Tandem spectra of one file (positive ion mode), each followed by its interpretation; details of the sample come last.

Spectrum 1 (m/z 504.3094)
59.0613  80, 62.0611  5 "C2H8NO+", 67.0551  26 "C5H7+", 69.0706  9 "C5H9+", 71.0864  6 "C5H11+", 79.0550  10 "C6H7+", 81.0705  32 "C6H9+", 83.0861  6 "C6H11+", 85.1020  6 "C6H13+", 86.0970  35,
87.1004  6, 88.1128  7 "C5H14N+", 89.0604  34, 93.0706  21 "C7H9+", 95.0862  19 "C7H11+", 102.1282  7 "C6H16N+", 107.0863  16 "C8H11+", 109.1019  7 "C8H13+", 119.0860  7 "C9H11+", 121.0651  10 "C8H9O+",
121.1016  10 "C9H13+", 124.9995  5, 131.0863  6 "C10H11+", 133.0861  8, 163.0162  7 "C5H8O4P+", 363.2900  100 "C23H39O3+ (C2H8NO4P lost)", 364.2926  9, 486.3506  21
Annotation: Lipid: LPE 20:3 (C25H46NO7P, [M+H]+). Retention time: 218 s.

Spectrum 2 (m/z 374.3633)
57.0708  3 "C4H9+", 70.0660  8 "C4H8N+", 71.0863  3 "C5H11+", 88.0765  18 "C4H10NO+", 102.0919  11 "C5H12NO+", 312.3268  43 "C20H42NO+ (C2H6O2 lost)", 313.3308  6, 374.3636  100 "C22H48NO3+ precursor"
Annotation: The ion is C22H48NO3+. Estimated probability 1.00. Retention time: 225 s.

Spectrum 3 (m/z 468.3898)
57.0709  6 "C4H9+", 59.0613  61, 71.0863  9 "C5H11+", 85.1017  5 "C6H13+", 88.1128  4, 89.0604  100, 91.9279  5, 91.9337  5, 102.1285  4, 104.1077  13,
133.0863  50, 177.1128  14, 184.0733  5, 283.1757  91 "C12H27O7+ (C12H27N lost)", 284.1794  10
Annotation: C24H54NO7+; most likely C24H50O7 as [M+NH4]+. No structure assigned. Likely class: Organooxygen compounds. Estimated probability 0.98. Retention time: 227 s.
Structure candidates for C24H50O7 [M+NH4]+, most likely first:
- Hexaethylene glycol monododecyl ether, CCCCCCCCCCCCOCCOCCOCCOCCOCCOCCO (18%)
- CCCCCCCCCCC(C)OCCOCCOCCOCCOCCOCCO (in silico) (5%)
- CC(C)CC(C)CC(CC(C)C)OCCOCCOCCOCCOCCOCCO (4%)
- none of these (73%)

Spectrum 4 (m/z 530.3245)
67.0551  12 "C5H7+", 69.0708  5 "C5H9+", 79.0551  9 "C6H7+", 81.0707  12 "C6H9+", 91.0549  9 "C7H7+", 93.0706  9 "C7H9+", 95.0863  9 "C7H11+", 105.0706  5 "C8H9+", 107.0861  6 "C8H11+", 119.0861  100 "C9H11+",
121.1017  4 "C9H13+", 133.0653  14 "C9H9O+", 389.3059  62 "C25H41O3+ (C2H8NO4P lost)", 390.3087  14
Annotation: Fragments are those of a lysophosphatidylethanolamine. Mass fits LPE 22:4, C27H48NO7P, as [M+H]+. Retention time: 232 s.

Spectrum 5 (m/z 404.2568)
57.0708  7 "C4H9+", 71.0864  35 "C5H11+", 85.1020  20 "C6H13+", 89.0604  57, 91.9316  20, 129.0185  26 "C5H5O4+", 133.0861  16, 155.0261  44 "C8H8ClO+", 157.0134  13, 185.0812  11 "C9H13O4+",
199.0521  12 "C10H12ClO2+", 261.0891  100 "C12H18ClO4+ (C9H21N lost)", 281.1668  25, 387.2301  22 "C21H36ClO4+ (NH3 lost)"
Annotation: C21H39ClNO4+; most likely C21H35ClO4 as [M+NH4]+. No structure assigned. Estimated probability 0.94. Retention time: 232 s.
Structure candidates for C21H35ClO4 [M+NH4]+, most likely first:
- 2-[2-[2-(2-chloro-4-nonylphenoxy)ethoxy]ethoxy]ethanol, CCCCCCCCCc1ccc(OCCOCCOCCO)c(Cl)c1 (8%)
- CCCCCCC(C)(C)c1ccc(OCCOCCOCCO)c(Cl)c1 (in silico) (8%)
- none of these (84%)

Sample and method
Source: Homo sapiens
Mass spectrometer: Q-Exactive
Preparation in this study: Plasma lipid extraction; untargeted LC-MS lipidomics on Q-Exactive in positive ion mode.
Material: plasma
Clinical group: early-stage lung cancer
Method: positive mode LC-MS, Q-Exactive
Project: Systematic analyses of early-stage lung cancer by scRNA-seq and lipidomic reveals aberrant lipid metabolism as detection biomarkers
